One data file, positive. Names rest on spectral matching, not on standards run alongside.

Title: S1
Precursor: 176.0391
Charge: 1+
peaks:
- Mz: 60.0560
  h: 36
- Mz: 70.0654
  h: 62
  label: "C4H8N+"
- Mz: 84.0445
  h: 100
  label: "C4H6NO+"
- Mz: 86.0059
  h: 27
  label: "C3H4NS+"
- Mz: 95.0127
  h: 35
  label: "C5H3O2+"
- Mz: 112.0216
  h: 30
  label: "C5H6NS+"
- Mz: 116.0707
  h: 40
  label: "C5H10NO2+"
- Mz: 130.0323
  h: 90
  label: "C5H8NOS+"
- Mz: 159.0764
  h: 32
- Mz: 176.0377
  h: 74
  label: "C6H10NO3S+ (precursor)"
Call: The ion is C6H10NO3S+. tR 27 s.
Structure candidates, most likely first: 0.13 2-acetyl-1,3-thiazolidine-4-carboxylic acid, CC(=O)C1NC(C(=O)O)CS1 as [M+H]+; 0.03 Lactoylcysteine, CC(O)C(=O)NC(CS)C(=O)O as [M+H-H2O]+; 0.84 other

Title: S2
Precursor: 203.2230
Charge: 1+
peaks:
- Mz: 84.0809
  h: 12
  label: "C5H10N+"
- Mz: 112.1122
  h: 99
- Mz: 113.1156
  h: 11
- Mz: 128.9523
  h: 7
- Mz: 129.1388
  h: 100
  label: "C7H17N2+"
- Mz: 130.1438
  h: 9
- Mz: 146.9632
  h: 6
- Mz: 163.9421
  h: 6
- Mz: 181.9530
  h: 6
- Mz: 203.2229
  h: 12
  label: "C10H27N4+ (precursor)"
Call: C10H26N4, seen as [M+H]+. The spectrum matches Spermine, NCCCNCCCCNCCCN (MSI level 2). Belongs to Organonitrogen compounds. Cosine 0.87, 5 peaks. tR 15 s.

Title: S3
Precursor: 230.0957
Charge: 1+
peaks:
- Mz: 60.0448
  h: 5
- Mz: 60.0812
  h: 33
  label: "C3H10N+"
- Mz: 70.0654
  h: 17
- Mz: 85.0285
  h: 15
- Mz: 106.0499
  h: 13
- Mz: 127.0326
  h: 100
  label: "C5H7N2S+"
- Mz: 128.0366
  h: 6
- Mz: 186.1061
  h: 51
  label: "C8H16N3S+"
- Mz: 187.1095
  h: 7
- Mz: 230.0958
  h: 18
  label: "C9H16N3O2S+ (precursor)"
Call: C9H15N3O2S, [M+H]+: Ergothioneine or an isomer (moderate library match). C[N+](C)(C)C(Cc1c[nH]c(=S)[nH]1)C(=O)[O-]. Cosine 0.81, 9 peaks. tR 23 s.

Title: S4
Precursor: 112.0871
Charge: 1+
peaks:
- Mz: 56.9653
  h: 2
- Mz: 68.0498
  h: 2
  label: "C4H6N+"
- Mz: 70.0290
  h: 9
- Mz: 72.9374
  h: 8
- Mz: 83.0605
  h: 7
  label: "C4H7N2+"
- Mz: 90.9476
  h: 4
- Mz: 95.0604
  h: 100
  label: "C5H7N2+"
- Mz: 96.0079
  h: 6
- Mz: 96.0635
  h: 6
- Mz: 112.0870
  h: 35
  label: "C5H10N3+ (precursor)"
Call: C5H9N3, seen as [M+H]+. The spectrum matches Histamine, NCCc1c[nH]cn1 (MSI level 2). Stereochemistry is not determined. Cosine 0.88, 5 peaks. tR 29 s.

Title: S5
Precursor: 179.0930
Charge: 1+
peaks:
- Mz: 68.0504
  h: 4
  label: "C4H6N+"
- Mz: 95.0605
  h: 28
  label: "C5H7N2+"
- Mz: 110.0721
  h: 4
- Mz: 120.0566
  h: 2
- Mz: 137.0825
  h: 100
  label: "C6H9N4+"
- Mz: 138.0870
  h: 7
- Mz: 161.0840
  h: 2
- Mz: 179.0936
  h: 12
  label: "C8H11N4O+ (precursor)"
Call: The ion is C8H11N4O+. tR 3 s.

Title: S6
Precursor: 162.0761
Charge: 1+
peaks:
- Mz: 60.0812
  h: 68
  label: "C3H10N+"
- Mz: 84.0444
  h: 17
  label: "C4H6NO+"
- Mz: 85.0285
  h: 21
  label: "C4H5O2+"
- Mz: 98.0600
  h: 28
  label: "C5H8NO+"
- Mz: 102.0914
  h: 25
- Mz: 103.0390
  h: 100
  label: "C4H7O3+"
- Mz: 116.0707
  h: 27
  label: "C5H10NO2+"
- Mz: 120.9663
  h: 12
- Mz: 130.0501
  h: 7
  label: "C5H8NO3+"
- Mz: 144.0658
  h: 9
  label: "C6H10NO3+"
Call: The ion is C6H12NO4+. Class: Carboxylic acids and derivatives. tR 23 s.

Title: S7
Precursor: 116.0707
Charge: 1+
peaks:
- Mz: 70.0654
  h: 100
  label: "C4H8N+"
- Mz: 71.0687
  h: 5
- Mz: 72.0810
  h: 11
  label: "C4H10N+"
- Mz: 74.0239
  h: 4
  label: "C2H4NO2+"
- Mz: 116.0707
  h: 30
  label: "C5H10NO2+ (precursor)"
Call: The ion is C5H10NO2+. Class: Carboxylic acids and derivatives. May be an in-source fragment. tR 18 s.

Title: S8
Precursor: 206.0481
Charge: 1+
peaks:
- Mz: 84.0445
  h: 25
  label: "C4H6NO+"
- Mz: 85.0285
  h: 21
  label: "C4H5O2+"
- Mz: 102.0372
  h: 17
  label: "C4H8NS+"
- Mz: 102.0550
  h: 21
  label: "C4H8NO2+"
- Mz: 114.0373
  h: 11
  label: "C5H8NS+"
- Mz: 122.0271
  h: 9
  label: "C3H8NO2S+"
- Mz: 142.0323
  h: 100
  label: "C6H8NOS+"
- Mz: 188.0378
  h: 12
  label: "C7H10NO3S+"
- Mz: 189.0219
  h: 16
  label: "C7H9O4S+"
- Mz: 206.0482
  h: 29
  label: "C7H12NO4S+ (precursor)"
Call: Ion C7H12NO4S+, likely [M+H]+ of C7H11NO4S; structure open. Class: Carboxylic acids and derivatives. tR 27 s.
Structure candidates for C7H11NO4S [M+H]+, most likely first: 0.17 4-[[(1R)-1-carboxy-2-sulfanylethyl]amino]but-2-enoic acid, O=C(O)C=CCNC(CS)C(=O)O; 0.13 O=C(O)CCC1NC(C(=O)O)CS1 (in silico); 0.04 4-[(2R)-2-amino-2-carboxyethyl]sulfanylbut-2-enoic acid, NC(CSCC=CC(=O)O)C(=O)O; 0.66 other

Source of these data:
Organism or sample type: Mus musculus
Instrument: Q-Exactive
Preparation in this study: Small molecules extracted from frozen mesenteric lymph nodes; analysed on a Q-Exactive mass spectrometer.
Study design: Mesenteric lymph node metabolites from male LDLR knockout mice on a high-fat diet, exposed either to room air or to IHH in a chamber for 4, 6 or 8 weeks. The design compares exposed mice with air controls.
Treatment: IHH exposure in chamber
Time: 6 weeks
Material: mesenteric lymph node
Latitude and longitude as deposited: 32.84 N, 117.26 W
Medium: high-fat diet
Genotype: LDLR knockout
Project: Mouse Mesenteric Lymph Node Metabolites
Tags: Mouse, Lymph Node
MassIVE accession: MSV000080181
